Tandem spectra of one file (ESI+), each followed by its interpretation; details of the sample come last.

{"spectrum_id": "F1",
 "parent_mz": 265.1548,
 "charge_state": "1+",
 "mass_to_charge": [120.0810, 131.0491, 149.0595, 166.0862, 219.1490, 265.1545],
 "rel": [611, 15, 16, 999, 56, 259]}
The ion is C14H21N2O3+. Likely class: Carboxylic acids and derivatives. tR 185 s.
Peak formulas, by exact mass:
- 120.0810 C8H10N+ (C6H11NO3 lost)
- 166.0862 C9H12NO2+ (C5H9NO lost)
- 219.1490 C13H19N2O+ (CH2O2 lost)
- 265.1545 precursor

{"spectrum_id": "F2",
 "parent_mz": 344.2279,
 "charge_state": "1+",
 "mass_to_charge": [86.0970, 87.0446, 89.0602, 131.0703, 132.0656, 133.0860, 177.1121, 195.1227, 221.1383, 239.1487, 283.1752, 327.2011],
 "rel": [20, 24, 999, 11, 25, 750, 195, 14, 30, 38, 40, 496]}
heptaethylene glycol, OCCOCCOCCOCCOCCOCCOCCO; C14H30O8, [M+NH4]+. No standard was run. Likely class: Organooxygen compounds. tR 164 s.
Peak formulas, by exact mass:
- 89.0602 C4H9O2+
- 133.0860 C6H13O3+
- 177.1121 C8H17O4+ (C6H17NO4 lost)
- 327.2011 C14H31O8+ (NH3 lost)
Chance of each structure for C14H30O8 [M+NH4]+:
- heptaethylene glycol, OCCOCCOCCOCCOCCOCCOCCO (0.96)
- other (0.04)

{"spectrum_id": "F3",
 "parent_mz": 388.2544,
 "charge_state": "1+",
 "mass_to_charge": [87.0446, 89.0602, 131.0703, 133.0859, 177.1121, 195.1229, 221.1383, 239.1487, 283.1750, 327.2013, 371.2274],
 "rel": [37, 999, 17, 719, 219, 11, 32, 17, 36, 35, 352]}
Octaethylene glycol, OCCOCCOCCOCCOCCOCCOCCOCCO; C16H34O9, [M+NH4]+. No standard was run. Likely class: Organooxygen compounds. tR 177 s.
Peak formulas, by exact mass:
- 89.0602 C4H9O2+
- 133.0859 C6H13O3+
- 177.1121 C8H17O4+
- 371.2274 C16H35O9+ (NH3 lost)
Chance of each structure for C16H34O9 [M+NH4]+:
- Octaethylene glycol, OCCOCCOCCOCCOCCOCCOCCOCCO (0.92)
- other (0.08)

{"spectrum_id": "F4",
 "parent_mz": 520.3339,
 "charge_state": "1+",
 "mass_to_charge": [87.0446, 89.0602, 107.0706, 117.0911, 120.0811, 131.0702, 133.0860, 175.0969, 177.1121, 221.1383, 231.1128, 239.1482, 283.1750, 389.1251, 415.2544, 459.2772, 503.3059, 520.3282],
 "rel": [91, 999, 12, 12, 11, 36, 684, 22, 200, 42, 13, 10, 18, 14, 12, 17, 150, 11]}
Level 2: undecaethylene glycol | C22H46O12 | [M+NH4]+ | OCCOCCOCCOCCOCCOCCOCCOCCOCCOCCOCCO Isomers are not excluded. (Organic oxygen compounds > Organooxygen compounds). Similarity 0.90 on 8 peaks. tR 204 s.
Peak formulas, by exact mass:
- 87.0446 C4H7O2+
- 89.0602 C4H9O2+
- 131.0702 C6H11O3+
- 133.0860 C6H13O3+
- 175.0969 C8H15O4+
- 177.1121 C8H17O4+
- 221.1383 C10H21O5+
- 503.3059 C22H47O12+ (NH3 lost)
- 520.3282 precursor

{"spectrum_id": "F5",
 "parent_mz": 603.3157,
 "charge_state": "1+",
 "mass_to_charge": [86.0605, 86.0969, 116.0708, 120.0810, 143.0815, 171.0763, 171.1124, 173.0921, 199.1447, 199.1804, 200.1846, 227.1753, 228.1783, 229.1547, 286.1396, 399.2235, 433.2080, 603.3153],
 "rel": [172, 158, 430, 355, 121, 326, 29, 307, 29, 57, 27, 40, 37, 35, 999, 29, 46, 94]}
Likely formula C29H42N6O8 ([M+H]+, ion C29H43N6O8+). tR 194 s.
Peak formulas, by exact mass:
- 86.0605 C4H8NO+
- 86.0969 C5H12N+
- 116.0708 C5H10NO2+
- 120.0810 C8H10N+
- 143.0815 C6H11N2O2+
- 171.0763 C7H11N2O3+
- 173.0921 C7H13N2O3+
- 199.1804 C11H23N2O+
- 286.1396 C12H20N3O5+
- 433.2080 C21H29N4O6+ (C8H14N2O2 lost)
- 603.3153 precursor

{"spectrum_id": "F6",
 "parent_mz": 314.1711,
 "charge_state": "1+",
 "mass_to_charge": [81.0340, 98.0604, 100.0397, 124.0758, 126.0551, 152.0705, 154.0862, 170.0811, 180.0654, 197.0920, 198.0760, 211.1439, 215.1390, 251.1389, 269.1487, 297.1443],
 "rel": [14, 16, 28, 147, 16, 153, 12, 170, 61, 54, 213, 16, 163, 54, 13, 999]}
Likely formula C14H23N3O5 ([M+H]+, ion C14H24N3O5+). Likely class: Carboxylic acids and derivatives. tR 175 s.
Peak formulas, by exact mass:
- 124.0758 C7H10NO+ (C7H14N2O4 lost)
- 152.0705 C8H10NO2+ (C6H14N2O3 lost)
- 170.0811 C8H12NO3+ (C6H12N2O2 lost)
- 180.0654 C9H10NO3+ (C5H14N2O2 lost)
- 197.0920 C9H13N2O3+ (C5H11NO2 lost)
- 198.0760 C9H12NO4+ (C5H12N2O lost)
- 215.1390 C10H19N2O3+ (C4H5NO2 lost)
- 251.1389 C13H19N2O3+ (CH5NO2 lost)
- 297.1443 C14H21N2O5+ (NH3 lost)
Chance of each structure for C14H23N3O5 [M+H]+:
- CC(C)C(NC(=O)C1CCCN1C(=O)CCC(N)=O)C(=O)O (in silico) (0.16)
- other (0.84)

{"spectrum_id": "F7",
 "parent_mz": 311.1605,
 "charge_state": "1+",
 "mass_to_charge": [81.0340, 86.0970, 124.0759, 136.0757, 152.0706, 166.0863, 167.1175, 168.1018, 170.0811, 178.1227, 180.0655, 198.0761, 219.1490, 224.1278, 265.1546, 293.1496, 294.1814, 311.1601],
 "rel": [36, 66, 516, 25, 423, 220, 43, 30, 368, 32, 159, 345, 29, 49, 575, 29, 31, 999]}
The ion is C15H23N2O5+. Likely class: Carboxylic acids and derivatives. tR 205 s.
Peak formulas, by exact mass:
- 81.0340 C5H5O+
- 86.0970 C5H12N+
- 124.0759 C7H10NO+ (C8H13NO4 lost)
- 136.0757 C8H10NO+ (C7H13NO4 lost)
- 152.0706 C8H10NO2+ (C7H13NO3 lost)
- 166.0863 C9H12NO2+ (C6H11NO3 lost)
- 167.1175 C9H15N2O+ (C6H8O4 lost)
- 168.1018 C9H14NO2+ (C6H9NO3 lost)
- 170.0811 C8H12NO3+ (C7H11NO2 lost)
- 178.1227 C11H16NO+ (C4H7NO4 lost)
- 180.0655 C9H10NO3+ (C6H13NO2 lost)
- 198.0761 C9H12NO4+ (C6H11NO lost)
- 219.1490 C13H19N2O+ (C2H4O4 lost)
- 224.1278 C12H18NO3+ (C3H5NO2 lost)
- 265.1546 C14H21N2O3+ (CH2O2 lost)
- 293.1496 C15H21N2O4+ (H2O lost)
- 311.1601 precursor

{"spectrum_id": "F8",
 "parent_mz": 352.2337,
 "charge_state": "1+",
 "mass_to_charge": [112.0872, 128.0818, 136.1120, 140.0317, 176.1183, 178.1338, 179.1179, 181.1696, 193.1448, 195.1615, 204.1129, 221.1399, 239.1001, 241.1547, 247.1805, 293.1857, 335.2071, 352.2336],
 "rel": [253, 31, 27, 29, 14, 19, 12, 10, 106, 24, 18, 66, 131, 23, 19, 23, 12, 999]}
The ion is C17H30N5O3+. Likely class: Carboxylic acids and derivatives. tR 207 s.
Peak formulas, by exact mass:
- 112.0872 C5H10N3+
- 128.0818 C5H10N3O+
- 136.1120 C9H14N+
- 176.1183 C10H14N3+ (C7H16N2O3 lost)
- 178.1338 C10H16N3+ (C7H14N2O3 lost)
- 179.1179 C10H15N2O+ (C7H15N3O2 lost)
- 193.1448 C10H17N4+ (C7H13NO3 lost)
- 204.1129 C11H14N3O+ (C6H16N2O2 lost)
- 239.1001 C9H13N5O3+•
- 241.1547 C12H21N2O3+ (C5H9N3 lost)
- 247.1805 C15H23N2O+ (C2H7N3O2 lost)
- 293.1857 C16H25N2O3+ (CH5N3 lost)
- 335.2071 C17H27N4O3+ (NH3 lost)
- 352.2336 precursor

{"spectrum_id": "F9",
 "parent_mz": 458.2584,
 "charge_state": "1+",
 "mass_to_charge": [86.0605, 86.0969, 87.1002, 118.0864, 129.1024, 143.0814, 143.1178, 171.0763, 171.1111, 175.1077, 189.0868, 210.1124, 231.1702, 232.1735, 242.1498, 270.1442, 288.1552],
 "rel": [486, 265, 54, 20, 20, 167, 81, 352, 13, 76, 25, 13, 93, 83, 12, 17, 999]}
Likely formula C20H35N5O7 ([M+H]+, ion C20H36N5O7+). Likely class: Carboxylic acids and derivatives. tR 165 s.
Peak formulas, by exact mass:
- 86.0605 C4H8NO+
- 86.0969 C5H12N+
- 143.0814 C6H11N2O2+
- 143.1178 C7H15N2O+
- 171.0763 C7H11N2O3+
- 175.1077 C7H15N2O3+
- 231.1702 C11H23N2O3+
- 288.1552 C12H22N3O5+ (C8H14N2O2 lost)

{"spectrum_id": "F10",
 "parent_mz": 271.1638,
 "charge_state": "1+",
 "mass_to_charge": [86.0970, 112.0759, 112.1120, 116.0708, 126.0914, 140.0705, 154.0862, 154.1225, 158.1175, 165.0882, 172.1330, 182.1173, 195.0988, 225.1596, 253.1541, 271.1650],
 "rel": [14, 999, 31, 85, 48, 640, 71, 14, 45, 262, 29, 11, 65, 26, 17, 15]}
Likely formula C13H22N2O4 ([M+H]+, ion C13H23N2O4+). Likely class: Carboxylic acids and derivatives. tR 207 s.
Peak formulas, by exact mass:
- 112.0759 C6H10NO+ (C7H13NO3 lost)
- 116.0708 C5H10NO2+ (C8H13NO2 lost)
- 126.0914 C7H12NO+ (C6H11NO3 lost)
- 140.0705 C7H10NO2+ (C6H13NO2 lost)
- 154.0862 C8H12NO2+ (C5H11NO2 lost)
- 158.1175 C8H16NO2+ (C5H7NO2 lost)
- 271.1650 precursor

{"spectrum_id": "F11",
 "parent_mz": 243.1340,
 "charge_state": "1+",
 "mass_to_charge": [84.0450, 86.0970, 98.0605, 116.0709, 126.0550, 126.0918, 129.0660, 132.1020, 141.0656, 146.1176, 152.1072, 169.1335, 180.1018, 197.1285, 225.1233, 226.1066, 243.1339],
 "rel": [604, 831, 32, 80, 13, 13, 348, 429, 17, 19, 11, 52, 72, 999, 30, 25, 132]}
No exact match. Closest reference: Pyroglutamylvaline, CC(C)C(NC(=O)C1CCC(=O)N1)C(=O)O ([M+H]+ 229.1183), shifted by +14.0157 (+CH2). Ion C11H19N2O4+, neutral C11H18N2O4. Suggests one more CH2 (methylated form or homolog). Treat the relationship as a lead only. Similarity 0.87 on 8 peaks. tR 174 s.
Peak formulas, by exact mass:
- 84.0450 C4H6NO+ (C7H13NO3 lost)
- 86.0970 C5H12N+ (C6H7NO4 lost)
- 98.0605 C5H8NO+ (C6H11NO3 lost)
- 116.0709 C5H10NO2+ (C6H9NO2 lost)
- 129.0660 C5H9N2O2+ (C6H10O2 lost)
- 132.1020 C6H14NO2+ (C5H5NO2 lost)
- 152.1072 C9H14NO+ (C2H5NO3 lost)
- 169.1335 C9H17N2O+ (C2H2O3 lost)
- 197.1285 C10H17N2O2+ (CH2O2 lost)
- 225.1233 C11H17N2O3+ (H2O lost)
- 243.1339 precursor

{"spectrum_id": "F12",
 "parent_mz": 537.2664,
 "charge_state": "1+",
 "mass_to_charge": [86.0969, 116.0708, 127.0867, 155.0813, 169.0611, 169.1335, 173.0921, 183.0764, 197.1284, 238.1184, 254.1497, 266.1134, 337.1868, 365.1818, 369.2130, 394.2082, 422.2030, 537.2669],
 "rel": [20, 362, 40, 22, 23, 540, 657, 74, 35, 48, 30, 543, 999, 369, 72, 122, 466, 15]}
Likely formula C24H36N6O8 ([M+H]+, ion C24H37N6O8+). Likely class: Polypeptides. tR 178 s.
Peak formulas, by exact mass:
- 116.0708 C5H10NO2+
- 169.1335 C9H17N2O+
- 173.0921 C7H13N2O3+
- 183.0764 C8H11N2O3+
- 238.1184 C11H16N3O3+
- 266.1134 C12H16N3O4+
- 365.1818 C17H25N4O5+ (C7H12N2O3 lost)
- 369.2130 C17H29N4O5+ (C7H8N2O3 lost)
- 394.2082 C18H28N5O5+ (C6H9NO3 lost)
- 422.2030 C19H28N5O6+ (C5H9NO2 lost)
- 537.2669 precursor
Chance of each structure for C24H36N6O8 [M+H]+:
- CC(C)C(NC(=O)C1CCCN1C(=O)CNC(=O)C1CCC(=O)N1)C(=O)NCC(=O)N1CCCC1C(=O)O (in silico) (0.15)
- other (0.85)

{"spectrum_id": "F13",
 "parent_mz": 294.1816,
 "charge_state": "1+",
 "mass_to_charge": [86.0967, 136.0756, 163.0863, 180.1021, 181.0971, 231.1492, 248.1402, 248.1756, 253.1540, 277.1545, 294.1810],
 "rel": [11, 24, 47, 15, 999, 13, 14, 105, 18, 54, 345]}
Likely formula C15H23N3O3 ([M+H]+, ion C15H24N3O3+). Likely class: Carboxylic acids and derivatives. tR 188 s.
Peak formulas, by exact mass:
- 163.0863 C9H11N2O+ (C6H13NO2 lost)
- 181.0971 C9H13N2O2+ (C6H11NO lost)
- 248.1756 C14H22N3O+ (CH2O2 lost)
- 277.1545 C15H21N2O3+ (NH3 lost)
- 294.1810 precursor

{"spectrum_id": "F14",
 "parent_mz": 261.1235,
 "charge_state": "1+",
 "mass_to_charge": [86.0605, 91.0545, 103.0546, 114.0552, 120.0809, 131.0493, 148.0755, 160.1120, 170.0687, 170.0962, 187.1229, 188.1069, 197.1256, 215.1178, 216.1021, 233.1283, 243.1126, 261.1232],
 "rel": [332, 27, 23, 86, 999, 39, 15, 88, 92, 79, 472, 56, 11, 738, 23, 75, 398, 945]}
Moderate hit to cyclo(-L-Phe-D-6-Hyp), c1ccccc1CC1NC(=O)C2(O)CCCN2C1=O; C14H16N2O3 as [M+H]+. The formula is firmer than the structure. Class: Carboxylic acids and derivatives. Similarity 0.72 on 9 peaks. tR 189 s.
Peak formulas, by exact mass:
- 86.0605 C4H8NO+ (C10H9NO2 lost)
- 103.0546 C8H7+ (C6H10N2O3 lost)
- 120.0809 C8H10N+ (C6H7NO3 lost)
- 131.0493 C9H7O+ (C5H10N2O2 lost)
- 148.0755 C9H10NO+ (C5H7NO2 lost)
- 187.1229 C12H15N2+ (C2H2O3 lost)
- 188.1069 C12H14NO+ (C2H3NO2 lost)
- 215.1178 C13H15N2O+ (CH2O2 lost)
- 216.1021 C13H14NO2+ (CH3NO lost)
- 233.1283 C13H17N2O2+ (CO lost)
- 243.1126 C14H15N2O2+ (H2O lost)
- 261.1232 precursor

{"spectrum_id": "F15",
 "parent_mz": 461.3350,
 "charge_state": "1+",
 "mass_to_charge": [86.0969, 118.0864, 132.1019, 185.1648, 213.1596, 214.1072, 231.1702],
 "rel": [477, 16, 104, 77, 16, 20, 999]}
The ion is C22H45N4O6+. Likely class: Carboxylic acids and derivatives. tR 170 s.
Peak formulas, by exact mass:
- 86.0969 C5H12N+
- 132.1019 C6H14NO2+
- 185.1648 C10H21N2O+
- 231.1702 C11H23N2O3+

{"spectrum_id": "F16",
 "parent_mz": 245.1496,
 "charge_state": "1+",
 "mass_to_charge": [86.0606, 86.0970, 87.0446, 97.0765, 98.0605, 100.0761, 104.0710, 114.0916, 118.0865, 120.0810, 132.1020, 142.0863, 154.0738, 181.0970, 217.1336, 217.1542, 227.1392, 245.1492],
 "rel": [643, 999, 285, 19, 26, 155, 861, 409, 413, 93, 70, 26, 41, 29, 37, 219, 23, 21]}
Likely formula C11H20N2O4 ([M+H]+, ion C11H21N2O4+). Likely class: Carboxylic acids and derivatives. tR 180 s.
Peak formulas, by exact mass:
- 86.0606 C4H8NO+ (C7H13NO3 lost)
- 86.0970 C5H12N+ (C6H9NO4 lost)
- 87.0446 C4H7O2+ (C7H14N2O2 lost)
- 100.0761 C5H10NO+ (C6H11NO3 lost)
- 104.0710 C4H10NO2+ (C7H11NO2 lost)
- 114.0916 C6H12NO+ (C5H9NO3 lost)
- 118.0865 C5H12NO2+ (C6H9NO2 lost)
- 120.0810 C8H10N+ (C3H11NO4 lost)
- 132.1020 C6H14NO2+ (C5H7NO2 lost)
- 217.1542 C10H21N2O3+ (CO lost)
- 245.1492 precursor
Chance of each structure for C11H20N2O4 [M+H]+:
- CCC(C)C(NC=O)C(=O)NCCCC(=O)O (in silico) (0.08)
- CC(C)CC(NC=O)C(=O)NCCCC(=O)O (in silico) (0.07)
- other (0.85)

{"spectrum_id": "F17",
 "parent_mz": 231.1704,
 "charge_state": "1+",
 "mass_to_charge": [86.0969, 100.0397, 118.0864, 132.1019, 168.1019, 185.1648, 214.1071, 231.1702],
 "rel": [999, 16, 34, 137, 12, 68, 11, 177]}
The ion is C11H23N2O3+. Likely class: Carboxylic acids and derivatives. tR 171 s.
Peak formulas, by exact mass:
- 86.0969 C5H12N+ (C6H11NO3 lost)
- 132.1019 C6H14NO2+ (C5H9NO lost)
- 185.1648 C10H21N2O+ (CH2O2 lost)
- 231.1702 precursor

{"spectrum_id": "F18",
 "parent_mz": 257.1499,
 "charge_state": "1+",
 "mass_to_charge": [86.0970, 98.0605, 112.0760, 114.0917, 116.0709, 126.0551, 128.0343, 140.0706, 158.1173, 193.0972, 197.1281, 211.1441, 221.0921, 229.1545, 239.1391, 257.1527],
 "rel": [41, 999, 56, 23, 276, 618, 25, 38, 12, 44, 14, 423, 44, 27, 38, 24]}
Likely formula C12H20N2O4 ([M+H]+, ion C12H21N2O4+). Likely class: Carboxylic acids and derivatives. tR 208 s.
Peak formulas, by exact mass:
- 86.0970 C5H12N+ (C7H9NO4 lost)
- 98.0605 C5H8NO+ (C7H13NO3 lost)
- 112.0760 C6H10NO+ (C6H11NO3 lost)
- 116.0709 C5H10NO2+ (C7H11NO2 lost)
- 126.0551 C6H8NO2+ (C6H13NO2 lost)
- 193.0972 C10H13N2O2+ (C2H8O2 lost)
- 211.1441 C11H19N2O2+ (CH2O2 lost)
- 257.1527 precursor
Chance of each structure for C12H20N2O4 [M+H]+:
- CCC(C)C(NC(=O)CN1CCCC1=O)C(=O)O (0.16)
- CCC(C)C(NC(=O)C1CCCN1C=O)C(=O)O (in silico) (0.12)
- other (0.72)

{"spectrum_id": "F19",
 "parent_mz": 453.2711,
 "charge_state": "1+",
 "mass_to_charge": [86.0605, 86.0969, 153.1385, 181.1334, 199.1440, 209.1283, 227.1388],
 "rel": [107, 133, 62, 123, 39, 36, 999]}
The ion is C22H37N4O6+. Likely class: Carboxylic acids and derivatives. tR 164 s.
Peak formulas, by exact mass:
- 86.0605 C4H8NO+
- 86.0969 C5H12N+
- 153.1385 C9H17N2+
- 181.1334 C10H17N2O+
- 227.1388 C11H19N2O3+

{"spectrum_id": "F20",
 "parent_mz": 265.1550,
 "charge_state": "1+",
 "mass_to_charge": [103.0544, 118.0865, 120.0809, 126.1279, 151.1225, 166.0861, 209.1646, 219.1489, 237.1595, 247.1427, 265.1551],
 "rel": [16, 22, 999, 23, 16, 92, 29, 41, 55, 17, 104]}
The ion is C14H21N2O3+. Likely class: Carboxylic acids and derivatives. tR 206 s.
Peak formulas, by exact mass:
- 120.0809 C8H10N+ (C6H11NO3 lost)
- 166.0861 C9H12NO2+ (C5H9NO lost)
- 219.1489 C13H19N2O+ (CH2O2 lost)
- 237.1595 C13H21N2O2+ (CO lost)
- 265.1551 precursor

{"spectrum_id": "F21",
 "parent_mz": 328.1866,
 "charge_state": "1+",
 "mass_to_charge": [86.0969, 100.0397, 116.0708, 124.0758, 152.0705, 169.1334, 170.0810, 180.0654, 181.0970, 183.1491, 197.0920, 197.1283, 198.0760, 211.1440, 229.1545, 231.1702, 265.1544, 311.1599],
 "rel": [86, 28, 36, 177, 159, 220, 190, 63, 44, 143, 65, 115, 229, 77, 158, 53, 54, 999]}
The ion is C15H26N3O5+. Likely class: Carboxylic acids and derivatives. tR 203 s.
Peak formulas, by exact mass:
- 86.0969 C5H12N+
- 124.0758 C7H10NO+
- 152.0705 C8H10NO2+ (C7H16N2O3 lost)
- 169.1334 C9H17N2O+ (C6H9NO4 lost)
- 170.0810 C8H12NO3+ (C7H14N2O2 lost)
- 180.0654 C9H10NO3+ (C6H16N2O2 lost)
- 181.0970 C9H13N2O2+ (C6H13NO3 lost)
- 183.1491 C10H19N2O+ (C5H7NO4 lost)
- 197.0920 C9H13N2O3+ (C6H13NO2 lost)
- 197.1283 C10H17N2O2+ (C5H9NO3 lost)
- 198.0760 C9H12NO4+ (C6H14N2O lost)
- 211.1440 C11H19N2O2+ (C4H7NO3 lost)
- 229.1545 C11H21N2O3+ (C4H5NO2 lost)
- 231.1702 C11H23N2O3+ (C4H3NO2 lost)
- 265.1544 C14H21N2O3+ (CH5NO2 lost)
- 311.1599 C15H23N2O5+ (NH3 lost)

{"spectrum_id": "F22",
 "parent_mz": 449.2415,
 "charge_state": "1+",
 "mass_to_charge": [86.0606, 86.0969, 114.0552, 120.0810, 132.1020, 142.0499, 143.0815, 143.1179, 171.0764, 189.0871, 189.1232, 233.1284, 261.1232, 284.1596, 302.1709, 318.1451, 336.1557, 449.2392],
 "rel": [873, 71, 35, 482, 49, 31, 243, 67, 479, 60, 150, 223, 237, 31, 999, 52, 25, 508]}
Likely formula C22H32N4O6 ([M+H]+, ion C22H33N4O6+). Likely class: Carboxylic acids and derivatives. tR 197 s.
Peak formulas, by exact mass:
- 86.0606 C4H8NO+
- 86.0969 C5H12N+
- 120.0810 C8H10N+
- 132.1020 C6H14NO2+
- 143.0815 C6H11N2O2+
- 143.1179 C7H15N2O+
- 171.0764 C7H11N2O3+
- 189.0871 C7H13N2O4+
- 189.1232 C8H17N2O3+
- 233.1284 C13H17N2O2+
- 261.1232 C14H17N2O3+ (C8H16N2O3 lost)
- 302.1709 C13H24N3O5+ (C9H9NO lost)
- 318.1451 C16H20N3O4+ (C6H13NO2 lost)
- 449.2392 precursor

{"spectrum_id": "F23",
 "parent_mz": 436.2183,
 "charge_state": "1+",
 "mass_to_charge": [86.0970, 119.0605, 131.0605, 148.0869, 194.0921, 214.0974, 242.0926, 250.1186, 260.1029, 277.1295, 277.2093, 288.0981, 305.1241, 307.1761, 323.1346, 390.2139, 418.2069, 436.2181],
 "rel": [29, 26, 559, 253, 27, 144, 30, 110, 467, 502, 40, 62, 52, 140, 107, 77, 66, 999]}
Likely formula C20H29N5O6 ([M+H]+, ion C20H30N5O6+). Likely class: Carboxylic acids and derivatives. tR 174 s.
Peak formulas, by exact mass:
- 86.0970 C5H12N+
- 119.0605 C7H7N2+
- 131.0605 C8H7N2+
- 148.0869 C8H10N3+
- 194.0921 C9H12N3O2+
- 214.0974 C12H12N3O+
- 242.0926 C13H12N3O2+ (C7H18N2O4 lost)
- 250.1186 C12H16N3O3+ (C8H14N2O3 lost)
- 260.1029 C13H14N3O3+ (C7H16N2O3 lost)
- 277.1295 C13H17N4O3+ (C7H13NO3 lost)
- 288.0981 C14H14N3O4+ (C6H16N2O2 lost)
- 305.1241 C14H17N4O4+ (C6H13NO2 lost)
- 307.1761 C15H23N4O3+ (C5H7NO3 lost)
- 323.1346 C14H19N4O5+ (C6H11NO lost)
- 390.2139 C19H28N5O4+ (CH2O2 lost)
- 418.2069 C20H28N5O5+ (H2O lost)
- 436.2181 precursor

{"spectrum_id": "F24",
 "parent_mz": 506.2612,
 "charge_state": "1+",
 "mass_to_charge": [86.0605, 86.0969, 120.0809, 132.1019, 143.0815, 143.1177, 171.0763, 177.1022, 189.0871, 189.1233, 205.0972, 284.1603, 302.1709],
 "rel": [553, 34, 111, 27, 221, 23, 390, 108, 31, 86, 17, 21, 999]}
Likely formula C24H35N5O7 ([M+H]+, ion C24H36N5O7+). Likely class: Carboxylic acids and derivatives. tR 204 s.
Peak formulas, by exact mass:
- 86.0605 C4H8NO+
- 120.0809 C8H10N+
- 143.0815 C6H11N2O2+
- 171.0763 C7H11N2O3+
- 177.1022 C10H13N2O+
- 189.1233 C8H17N2O3+
- 302.1709 C13H24N3O5+

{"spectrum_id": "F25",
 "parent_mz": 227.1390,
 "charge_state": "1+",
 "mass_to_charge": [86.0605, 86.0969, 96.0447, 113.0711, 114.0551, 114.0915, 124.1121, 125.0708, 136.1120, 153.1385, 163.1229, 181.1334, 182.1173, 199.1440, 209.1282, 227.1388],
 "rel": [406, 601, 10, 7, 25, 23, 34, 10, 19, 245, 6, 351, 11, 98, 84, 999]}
The ion is C11H19N2O3+. Likely class: Carboxylic acids and derivatives. tR 163 s.
Peak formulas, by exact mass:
- 86.0605 C4H8NO+ (C7H11NO2 lost)
- 86.0969 C5H12N+ (C6H7NO3 lost)
- 114.0551 C5H8NO2+ (C6H11NO lost)
- 124.1121 C8H14N+ (C3H5NO3 lost)
- 153.1385 C9H17N2+ (C2H2O3 lost)
- 181.1334 C10H17N2O+ (CH2O2 lost)
- 199.1440 C10H19N2O2+ (CO lost)
- 209.1282 C11H17N2O2+ (H2O lost)
- 227.1388 precursor

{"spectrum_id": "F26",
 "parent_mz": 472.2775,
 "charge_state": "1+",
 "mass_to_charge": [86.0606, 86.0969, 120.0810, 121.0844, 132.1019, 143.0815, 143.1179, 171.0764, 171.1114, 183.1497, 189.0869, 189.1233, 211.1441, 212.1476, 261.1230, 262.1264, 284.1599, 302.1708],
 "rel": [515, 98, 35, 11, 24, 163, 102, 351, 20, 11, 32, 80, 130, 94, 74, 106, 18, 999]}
Likely formula C21H37N5O7 ([M+H]+, ion C21H38N5O7+). Likely class: Carboxylic acids and derivatives. tR 188 s.
Peak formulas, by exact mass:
- 86.0606 C4H8NO+
- 86.0969 C5H12N+
- 143.0815 C6H11N2O2+
- 143.1179 C7H15N2O+
- 171.0764 C7H11N2O3+
- 189.1233 C8H17N2O3+
- 211.1441 C11H19N2O2+
- 302.1708 C13H24N3O5+ (C8H14N2O2 lost)

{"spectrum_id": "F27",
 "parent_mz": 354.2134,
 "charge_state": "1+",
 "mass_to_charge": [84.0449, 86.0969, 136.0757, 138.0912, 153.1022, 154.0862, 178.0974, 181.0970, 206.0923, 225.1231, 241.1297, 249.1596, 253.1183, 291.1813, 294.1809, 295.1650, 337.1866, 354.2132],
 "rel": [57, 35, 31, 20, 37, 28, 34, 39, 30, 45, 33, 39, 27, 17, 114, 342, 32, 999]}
Likely formula C16H27N5O4 ([M+H]+, ion C16H28N5O4+). Likely class: Carboxylic acids and derivatives. tR 176 s.
Peak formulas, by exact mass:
- 84.0449 C4H6NO+
- 86.0969 C5H12N+
- 136.0757 C8H10NO+
- 138.0912 C8H12NO+
- 153.1022 C8H13N2O+
- 154.0862 C8H12NO2+
- 178.0974 C9H12N3O+ (C7H16N2O3 lost)
- 181.0970 C9H13N2O2+ (C7H15N3O2 lost)
- 206.0923 C10H12N3O2+ (C6H16N2O2 lost)
- 225.1231 C11H17N2O3+ (C5H11N3O lost)
- 241.1297 C10H17N4O3+ (C6H11NO lost)
- 249.1596 C14H21N2O2+ (C2H7N3O2 lost)
- 253.1183 C12H17N2O4+ (C4H11N3 lost)
- 291.1813 C15H23N4O2+ (CH5NO2 lost)
- 294.1809 C15H24N3O3+ (CH4N2O lost)
- 295.1650 C15H23N2O4+ (CH5N3 lost)
- 337.1866 C16H25N4O4+ (NH3 lost)
- 354.2132 precursor

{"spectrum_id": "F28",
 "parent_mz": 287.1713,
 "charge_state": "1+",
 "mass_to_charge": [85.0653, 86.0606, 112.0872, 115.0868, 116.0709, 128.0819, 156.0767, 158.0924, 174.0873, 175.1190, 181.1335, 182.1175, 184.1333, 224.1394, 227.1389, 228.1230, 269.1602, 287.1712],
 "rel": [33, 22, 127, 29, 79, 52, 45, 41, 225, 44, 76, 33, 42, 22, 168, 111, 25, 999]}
Likely formula C12H22N4O4 ([M+H]+, ion C12H23N4O4+). Likely class: Carboxylic acids and derivatives. tR 166 s.
Peak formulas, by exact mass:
- 85.0653 C5H9O+
- 86.0606 C4H8NO+
- 112.0872 C5H10N3+ (C7H13NO4 lost)
- 115.0868 C5H11N2O+ (C7H12N2O3 lost)
- 116.0709 C5H10NO2+ (C7H13N3O2 lost)
- 128.0819 C5H10N3O+ (C7H13NO3 lost)
- 156.0767 C6H10N3O2+ (C6H13NO2 lost)
- 158.0924 C6H12N3O2+ (C6H11NO2 lost)
- 174.0873 C6H12N3O3+ (C6H11NO lost)
- 175.1190 C6H15N4O2+ (C6H8O2 lost)
- 181.1335 C10H17N2O+ (C2H6N2O3 lost)
- 182.1175 C10H16NO2+ (C2H7N3O2 lost)
- 184.1333 C10H18NO2+ (C2H5N3O2 lost)
- 224.1394 C11H18N3O2+ (CH5NO2 lost)
- 227.1389 C11H19N2O3+ (CH4N2O lost)
- 228.1230 C11H18NO4+ (CH5N3 lost)
- 269.1602 C12H21N4O3+ (H2O lost)
- 287.1712 precursor

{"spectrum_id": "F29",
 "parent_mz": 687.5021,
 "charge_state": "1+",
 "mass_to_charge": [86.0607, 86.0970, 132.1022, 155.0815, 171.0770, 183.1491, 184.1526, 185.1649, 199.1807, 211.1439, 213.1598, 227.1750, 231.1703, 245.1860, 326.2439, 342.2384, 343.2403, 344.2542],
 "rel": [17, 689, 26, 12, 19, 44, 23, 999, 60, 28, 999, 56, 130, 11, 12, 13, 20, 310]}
The ion is C34H67N6O8+. Likely class: Polypeptides. tR 183 s.
Peak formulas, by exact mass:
- 86.0970 C5H12N+
- 183.1491 C10H19N2O+
- 185.1649 C10H21N2O+
- 199.1807 C11H23N2O+
- 213.1598 C11H21N2O2+
- 227.1750 C12H23N2O2+
- 231.1703 C11H23N2O3+
- 344.2542 C17H34N3O4+

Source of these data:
Sample origin: Alteromonas
Mass spectrometer: Q Exactive
Method: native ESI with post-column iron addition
Genotype: wild type
Extract: PPL SPE, acidified to pH 2
Medium: iron-free medium
Dataset: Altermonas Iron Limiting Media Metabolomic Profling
